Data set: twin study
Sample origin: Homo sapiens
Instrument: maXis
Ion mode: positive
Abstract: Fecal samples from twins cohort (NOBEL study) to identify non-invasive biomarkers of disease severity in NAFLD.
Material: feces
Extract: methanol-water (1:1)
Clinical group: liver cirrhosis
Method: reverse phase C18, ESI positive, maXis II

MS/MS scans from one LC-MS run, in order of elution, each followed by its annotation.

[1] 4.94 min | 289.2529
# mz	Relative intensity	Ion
95.0840	15
121.1010	15	C9H13+ loss of C11H20O
123.1172	11	C9H15+ loss of C11H18O
149.1344	15
163.1488	15
215.1801	11
231.2103	19	C17H27+ loss of C3H6O
271.2416	68	C20H31+ loss of H2O
272.2453	14
289.2536	100	C20H33O+ (precursor)
Assignment: Ion formula C20H33O+; adduct and structure open. Likely class: Prenol lipids. Confidence 1.00.

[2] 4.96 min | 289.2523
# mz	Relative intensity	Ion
81.0690	19	C6H9+
121.0997	12	C9H13+ loss of C11H20O
123.1178	12
149.1316	18	C11H17+ loss of C9H16O
161.1324	13	C12H17+ loss of C8H16O
163.1456	12
231.2090	18	C17H27+ loss of C3H6O
271.2415	55	C20H31+ loss of H2O
272.2462	12
289.2530	100	C20H33O+ (precursor)
Assignment: Ion formula C20H33O+; adduct and structure open. Confidence 1.00.

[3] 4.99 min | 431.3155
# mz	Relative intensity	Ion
131.0806	16
141.0674	24
169.0999	17	C13H13+
211.1522	17
253.1959	27
271.2041	100	C19H27O+ loss of C8H16O3
355.2654	17
413.1848	18
413.3034	43	C27H41O3+ loss of H2O
431.3138	37	C27H43O4+ (precursor)
Assignment: Ion formula C27H43O4+; adduct and structure open. Confidence 0.98.

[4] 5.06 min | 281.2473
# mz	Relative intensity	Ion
83.0835	24
97.1002	51	C7H13+ loss of C11H20O2
109.1015	19	C8H13+ loss of C10H20O2
165.1266	22	C11H17O+ loss of C7H16O
179.1777	25	C13H23+ loss of C5H10O2
181.1578	17	C12H21O+ loss of C6H12O
193.1564	21
245.2261	47	C18H29+ loss of 2 H2O
263.2349	100	C18H31O+ loss of H2O
264.2401	23
Assignment: Ion formula C18H33O2+; adduct and structure open. Likely class: Fatty Acyls. Confidence 1.00.

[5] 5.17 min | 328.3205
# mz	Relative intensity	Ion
150.1320	8
157.0044	7
178.1122	9
253.1202	9
255.0400	7
269.1497	8
280.3043	11
293.2910	6
310.3096	100	C20H40NO+ loss of H2O
311.3098	26
Assignment: Ion formula C20H42NO2+; adduct and structure open. Confidence 0.98.

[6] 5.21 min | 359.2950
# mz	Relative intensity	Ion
81.0683	40
95.0841	69	C7H11+
107.0864	33
109.1013	27	C8H13+
121.1012	62	C9H13+
135.1166	47	C10H15+
149.1312	30	C11H17+
163.1448	40
177.1274	33	C12H17O+ loss of C12H22O
359.2953	100	C24H39O2+ (precursor)
Assignment: Ion formula C24H39O2+; adduct and structure open. Likely class: Steroids and steroid derivatives. Confidence 0.97.

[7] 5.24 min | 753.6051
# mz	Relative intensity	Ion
95.0853	10	C7H11+
135.1164	19	C10H15+
149.1317	18	C11H17+
163.1476	15	C12H19+
195.1372	16	C12H19O2+
249.1848	11	C16H25O2+
323.2729	11	C24H35+
341.2840	19	C24H37O+
359.2950	100	C24H39O2+
360.2981	28
Assignment: Ion formula C48H81O6+; adduct and structure open. Likely class: Steroids and steroid derivatives. Confidence 1.00.

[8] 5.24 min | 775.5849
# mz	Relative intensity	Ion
149.1303	5
359.2946	10	C24H39O2+
399.2891	100	C26H39O3+
400.2906	28
415.2561	11
433.2661	17
755.5320	8
Assignment: Ion formula C48H80NaO6+; adduct and structure open. Likely class: Steroids and steroid derivatives. Confidence 1.00.

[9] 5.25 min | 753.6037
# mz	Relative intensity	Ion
121.1004	10	C9H13+
135.1160	11	C10H15+
149.1324	12	C11H17+
163.1475	10	C12H19+
177.1664	6
195.1375	8	C12H19O2+
263.1994	7	C17H27O2+
341.2837	12	C24H37O+
359.2950	100	C24H39O2+
360.2979	29
Assignment: Ion formula C48H81O6+; adduct and structure open. Likely class: Steroids and steroid derivatives. Confidence 1.00.

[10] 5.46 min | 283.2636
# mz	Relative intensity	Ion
83.0848	28	C6H11+
85.1005	29	C6H13+ loss of C12H22O2
95.0848	27	C7H11+ loss of C11H24O2
135.1163	27	C10H15+ loss of C8H20O2
149.1330	29
163.1488	32
167.1432	29	C11H19O+ loss of C7H16O
177.1642	27
247.2426	100	C18H31+ loss of 2 H2O
265.2525	84	C18H33O+ loss of H2O
Assignment: Ion formula C18H35O2+; adduct and structure open. Confidence 1.00.

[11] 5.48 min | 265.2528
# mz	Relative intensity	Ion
81.0670	22
83.0848	21	C6H11+ loss of C12H22O
95.0847	28	C7H11+ loss of C11H22O
97.0642	14	C6H9O+ loss of C12H24
109.1006	13	C8H13+ loss of C10H20O
121.0983	22
135.1162	32	C10H15+ loss of C8H18O
149.1313	17	C11H17+ loss of C7H16O
247.2425	56	C18H31+ loss of H2O
265.2516	100	C18H33O+ (precursor)
Assignment: Ion formula C18H33O+; adduct and structure open. Likely class: Fatty Acyls. Confidence 1.00.

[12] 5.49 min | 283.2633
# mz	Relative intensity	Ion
83.0845	28	C6H11+
85.1001	22	C6H13+ loss of C12H22O2
97.1001	22	C7H13+ loss of C11H22O2
149.1315	21	C11H17+ loss of C7H18O2
163.1472	34
167.1429	23	C11H19O+ loss of C7H16O
177.1632	27
191.1800	22
247.2421	100	C18H31+ loss of 2 H2O
265.2527	82	C18H33O+ loss of H2O
Assignment: Ion formula C18H35O2+; adduct and structure open. Confidence 1.00.

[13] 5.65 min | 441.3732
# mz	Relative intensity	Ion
95.0850	23	C7H11+
177.1638	19	C13H21+
203.1782	41	C15H23+
215.1794	25	C16H23+
221.1893	39	C15H25O+
233.1888	24	C16H25O+
247.2063	26
423.3623	86	C30H47O+ loss of H2O
424.3664	29
441.3733	100	C30H49O2+ (precursor)
Assignment: Ion formula C30H49O2+; adduct and structure open. Likely class: Prenol lipids. Confidence 1.00.

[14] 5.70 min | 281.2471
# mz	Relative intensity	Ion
79.0531	34	C6H7+
81.0697	71	C6H9+
83.0836	50
95.0837	22
97.0989	25
107.0853	71	C8H11+ loss of C10H22O2
133.1015	25	C10H13+ loss of C8H20O2
141.1262	100	C9H17O+ loss of C9H16O
245.2255	26	C18H29+ loss of 2 H2O
263.2359	27	C18H31O+ loss of H2O
Assignment: Ion formula C18H33O2+; adduct and structure open. Confidence 1.00.

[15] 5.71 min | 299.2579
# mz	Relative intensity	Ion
81.0684	8
97.1006	8	C7H13+
123.1161	9	C9H15+ loss of C9H20O3
141.1264	26	C9H17O+ loss of C9H18O2
245.2256	18	C18H29+ loss of 3 H2O
253.2526	39	C17H33O+ loss of CH2O2
254.2553	8
263.2363	29	C18H31O+ loss of 2 H2O
281.2475	26	C18H33O2+ loss of H2O
299.2582	100	C18H35O3+ (precursor)
Assignment: Ion formula C18H35O3+; adduct and structure open. Likely class: Fatty Acyls. Confidence 1.00.

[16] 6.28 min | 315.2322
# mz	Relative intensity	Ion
107.0859	2	C8H11+
123.0430	2	C7H7O2+ loss of C14H24
181.1227	3	C11H17O2+ loss of C10H14
193.1216	14	C12H17O2+ loss of C9H14
221.1539	5	C14H21O2+ loss of C7H10
231.1371	2	C15H19O2+ loss of C6H12
233.1542	2	C15H21O2+ loss of C6H10
235.1709	3
259.1708	8
315.2315	100	C21H31O2+ (precursor)
Assignment: Likely formula C21H30O2 ([M+H]+, ion C21H31O2+). Confidence 0.94.
Ranked candidates for C21H30O2 [M+H]+: Cannabidiol, C=C(C)C1CCC(C)=CC1c1c(O)cc(CCCCC)cc1O, p=0.17; delta9-Tetrahydrocannabinol, CCCCCc1cc(O)c2c(c1)OC(C)(C)C1CCC(C)=CC21, p=0.15; Abnormal cannabidiol, C=C(C)C1CCC(C)=CC1c1c(O)cc(O)cc1CCCCC, p=0.08; Isotetrahydrocannabinol, C=C(C)C1CCC2(C)CC1c1c(O)cc(CCCCC)cc1O2, p=0.06; CC=CC1CCC(C)=CC1c1c(O)cc(CCCCC)cc1O, p=0.04; something else, p=0.50

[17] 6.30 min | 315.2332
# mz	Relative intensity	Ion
81.0696	4	C6H9+
93.0718	2
109.1004	4	C8H13+
123.0411	3
135.1130	5
181.1221	5	C11H17O2+ loss of C10H14
193.1204	12	C12H17O2+ loss of C9H14
233.1523	6	C15H21O2+ loss of C6H10
259.1667	3	C17H23O2+ loss of C4H8
315.2311	100	C21H31O2+ (precursor)
Assignment: Ion formula C21H31O2+; adduct and structure open. Confidence 0.97.
Ranked candidates for C21H30O2 [M+H]+: Cannabidiol, C=C(C)C1CCC(C)=CC1c1c(O)cc(CCCCC)cc1O, p=0.36; delta9-Tetrahydrocannabinol, CCCCCc1cc(O)c2c(c1)OC(C)(C)C1CCC(C)=CC21, p=0.13; CCCCCc1cc(O)c2c(c1)OC(C)(C)C1CCC=C(C)C21, p=0.03; something else, p=0.48

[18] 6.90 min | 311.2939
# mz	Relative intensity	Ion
95.0843	14	C7H11+
97.0992	11
121.0997	14	C9H13+ loss of C11H26O2
163.1467	15	C12H19+ loss of C8H20O2
177.1628	11
247.2411	100	C18H31+ loss of C2H8O2
248.2445	21
265.2516	80	C18H33O+ loss of C2H6O
266.2540	19
311.2943	57	C20H39O2+ (precursor)
Assignment: Likely formula C20H38O2 ([M+H]+, ion C20H39O2+). Likely class: Fatty Acyls. Confidence 0.98.

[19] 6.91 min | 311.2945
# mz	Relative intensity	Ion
83.0846	17	C6H11+
97.1002	20	C7H13+
121.1000	16	C9H13+ loss of C11H26O2
135.1154	19	C10H15+ loss of C10H24O2
163.1480	18	C12H19+ loss of C8H20O2
247.2419	100	C18H31+ loss of C2H8O2
248.2445	19
265.2522	94	C18H33O+ loss of C2H6O
266.2560	20
311.2947	54	C20H39O2+ (precursor)
Assignment: Likely formula C20H38O2 ([M+H]+, ion C20H39O2+). Likely class: Fatty Acyls. Confidence 0.98.

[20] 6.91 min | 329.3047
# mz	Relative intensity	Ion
83.0845	27	C6H11+
95.0846	28	C7H11+
97.1005	31	C7H13+
121.1002	31	C9H13+
135.1158	47	C10H15+ loss of C10H26O3
149.1311	29	C11H17+ loss of C9H24O3
247.2425	100	C18H31+ loss of C2H10O3
248.2458	33
265.2513	87	C18H33O+ loss of C2H8O2
311.2947	50	C20H39O2+ loss of H2O
Assignment: Likely formula C20H40O3 ([M+H]+, ion C20H41O3+). Likely class: Fatty Acyls. Confidence 0.97.
Ranked candidates for C20H40O3 [M+H]+: ethyl 12-hydroxyoctadecanoate, CCCCCCC(O)CCCCCCCCCCC(=O)OCC, p=0.09; ethyl 10-hydroxyoctadecanoate, CCCCCCCCC(O)CCCCCCCCC(=O)OCC, p=0.07; ethyl 9-hydroxyoctadecanoate, CCCCCCCCCC(O)CCCCCCCC(=O)OCC, p=0.06; something else, p=0.78

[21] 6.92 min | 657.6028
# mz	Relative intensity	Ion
83.0833	6
97.1007	5	C7H13+
121.1008	6	C9H13+
135.1158	9	C10H15+
149.1314	5	C11H17+
247.2406	12	C18H31+
265.2534	15
311.2943	100	C20H39O2+
312.2989	15
Assignment: Ion formula C40H81O6+; adduct and structure open. Likely class: Fatty Acyls. Confidence 0.99.

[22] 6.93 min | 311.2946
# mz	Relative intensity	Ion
83.0844	14	C6H11+
97.0999	17	C7H13+
111.1158	15	C8H15+
135.1158	19	C10H15+ loss of C10H24O2
163.1476	16	C12H19+ loss of C8H20O2
247.2420	100	C18H31+ loss of C2H8O2
248.2454	21
265.2527	81	C18H33O+ loss of C2H6O
266.2557	16
311.2954	53	C20H39O2+ (precursor)
Assignment: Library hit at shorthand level: FA 18:1 ethyl ester | C20H38O2 | [M+H]+. Class: fatty acid ester. Co-elutes with 20, which gives this ion as a fragment: possibly formed in the source.

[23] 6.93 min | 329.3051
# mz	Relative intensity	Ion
81.0688	37	C6H9+
83.0852	54	C6H11+
97.1001	56	C7H13+
107.0836	33
109.0991	35
121.1001	39	C9H13+
135.1158	42	C10H15+ loss of C10H26O3
247.2410	100	C18H31+ loss of C2H10O3
265.2525	94	C18H33O+ loss of C2H8O2
311.2966	59
Assignment: Likely formula C20H40O3 ([M+H]+, ion C20H41O3+). Likely class: Fatty Acyls. Confidence 0.96.
Ranked candidates for C20H40O3 [M+H]+: ethyl 12-hydroxyoctadecanoate, CCCCCCC(O)CCCCCCCCCCC(=O)OCC, p=0.09; ethyl 10-hydroxyoctadecanoate, CCCCCCCCC(O)CCCCCCCCC(=O)OCC, p=0.07; ethyl 9-hydroxyoctadecanoate, CCCCCCCCCC(O)CCCCCCCC(=O)OCC, p=0.06; something else, p=0.78

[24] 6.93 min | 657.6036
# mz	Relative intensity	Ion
83.0842	7	C6H11+
109.0999	6	C8H13+
111.1162	6	C8H15+
121.0999	6	C9H13+
135.1154	8	C10H15+
149.1298	5
247.2421	17	C18H31+
265.2528	18	C18H33O+
311.2943	100	C20H39O2+
312.2989	25
Assignment: Ion formula C40H81O6+; adduct and structure open. Likely class: Fatty Acyls. Confidence 0.99.

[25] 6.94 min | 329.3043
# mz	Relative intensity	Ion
83.0836	19
111.1150	15
121.0987	18
135.1151	22
149.1303	18
163.1470	15	C12H19+ loss of C8H22O3
247.2420	100	C18H31+ loss of C2H10O3
265.2516	84	C18H33O+ loss of C2H8O2
266.2540	15
311.2941	60	C20H39O2+ loss of H2O
Assignment: Likely formula C20H40O3 ([M+H]+, ion C20H41O3+). Likely class: Fatty Acyls. Confidence 0.98.
Ranked candidates for C20H40O3 [M+H]+: ethyl 12-hydroxyoctadecanoate, CCCCCCC(O)CCCCCCCCCCC(=O)OCC, p=0.09; ethyl 10-hydroxyoctadecanoate, CCCCCCCCC(O)CCCCCCCCC(=O)OCC, p=0.07; ethyl 9-hydroxyoctadecanoate, CCCCCCCCCC(O)CCCCCCCC(=O)OCC, p=0.06; something else, p=0.78

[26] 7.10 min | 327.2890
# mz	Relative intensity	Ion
81.0684	45
83.0838	38
95.0850	42	C7H11+
123.1155	34	C9H15+
141.1265	100	C9H17O+ loss of C11H22O2
253.2550	40
254.2556	37
263.2375	35	C18H31O+ loss of C2H8O2
281.2466	40	C18H33O2+ loss of C2H6O
299.2589	83
Assignment: Likely formula C20H38O3 ([M+H]+, ion C20H39O3+). Confidence 0.95.
Ranked candidates for C20H38O3 [M+H]+: ethyl 10-oxooctadecanoate, CCCCCCCCC(=O)CCCCCCCCC(=O)OCC, p=0.25; something else, p=0.75

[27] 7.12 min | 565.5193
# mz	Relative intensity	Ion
81.0695	13	C6H9+
83.0862	17	C6H11+
95.0845	13	C7H11+
97.1014	16	C7H13+
121.1014	16	C9H13+
135.1164	19	C10H15+
247.2423	19	C18H31+
265.2517	100	C18H33O+
266.2538	18
283.2645	23
Assignment: Ion formula C36H69O4+; adduct and structure open. Likely class: Fatty Acyls. Confidence 1.00.

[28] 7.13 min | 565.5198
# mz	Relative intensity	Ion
83.0868	13
95.0850	13	C7H11+
97.0629	10
139.1104	10	C9H15O+
167.1479	10
191.1796	11	C14H23+
247.2432	10
265.2520	100	C18H33O+
283.2624	29	C18H35O2+
529.4871	16
Assignment: Ion formula C36H69O4+; adduct and structure open. Likely class: Fatty Acyls. Confidence 0.97.

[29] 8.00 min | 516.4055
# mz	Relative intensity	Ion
121.0934	4
130.0497	4	C5H8NO3+
269.0739	4
439.3577	18	C30H47O2+ loss of C2H7NO2
470.3966	4	C31H52NO2+ loss of CH2O2
481.3771	5
498.3934	35	C32H52NO3+ loss of H2O
499.4036	17
500.3977	4
516.4032	100	C32H54NO4+ (precursor)
Assignment: Ion formula C32H54NO4+; adduct and structure open. Confidence 0.95.

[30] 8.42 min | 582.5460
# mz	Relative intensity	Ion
252.2683	9	C17H34N+
264.2687	100	C18H34N+
265.2718	17
282.2800	19
516.5078	7
528.5095	7
546.5244	24	C36H68NO2+ loss of 2 H2O
547.5289	6
564.5350	73	C36H70NO3+ loss of H2O
565.5371	29
Assignment: Likely formula C36H71NO4 ([M+H]+, ion C36H72NO4+). Likely class: Sphingolipids. Confidence 0.99.

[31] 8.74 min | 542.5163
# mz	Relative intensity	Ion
256.2665	8
270.2811	16
272.2581	6	C16H34NO2+
274.2757	6
506.4932	24	C33H64NO2+ loss of 2 H2O
507.4983	6
524.5019	100	C33H66NO3+ loss of H2O
525.5063	18
526.5107	7
542.5168	40	C33H68NO4+ (precursor)
Assignment: Likely formula C33H67NO4 ([M+H]+, ion C33H68NO4+). Likely class: Sphingolipids. Confidence 0.95.

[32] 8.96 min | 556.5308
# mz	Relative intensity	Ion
252.2708	9
268.2609	7	C17H34NO+
270.2796	26	C17H36NO+
271.2807	5
288.2902	6	C17H38NO2+
520.5037	16	C34H66NO2+ loss of 2 H2O
538.5196	100	C34H68NO3+ loss of H2O
539.5246	26
540.5295	5
556.5314	58	C34H70NO4+ (precursor)
Assignment: Likely formula C34H69NO4 ([M+H]+, ion C34H70NO4+). Likely class: Sphingolipids. Confidence 0.97.

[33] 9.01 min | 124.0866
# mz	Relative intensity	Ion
83.0564	2
107.0604	2	C6H7N2+ loss of NH3
124.0851	100	C6H10N3+ (precursor)
Assignment: Ion formula C6H10N3+; adduct and structure open. Confidence 1.00.

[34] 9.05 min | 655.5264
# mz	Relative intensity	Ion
106.0483	53
145.0602	54	C5H9N2O3+
163.0722	16
251.2346	37	C17H31O+
280.2643	40
308.2573	100	C19H34NO2+
326.2704	38	C22H34N2+•
395.2877	28	C22H39N2O4+
413.3008	39	C22H41N2O5+
637.5173	22
Assignment: Likely formula C37H70N2O7 ([M+H]+, ion C37H71N2O7+). Likely class: Carboxylic acids and derivatives. Confidence 0.97.
Ranked candidates for C37H70N2O7 [M+H]+: CC(C)CCCCCCCCCCCC(=O)OC(CCCCCCCCCCCC(C)C)CC(=O)NCC(=O)NC(CO)C(=O)O, p=0.49; NAGlySer 15:0/17:0, CCCCCCCCCCCCCCC(=O)OC(CCCCCCCC)CCCCCCCC(=O)NCC(=O)NC(CO)C(=O)O, p=0.05; something else, p=0.46
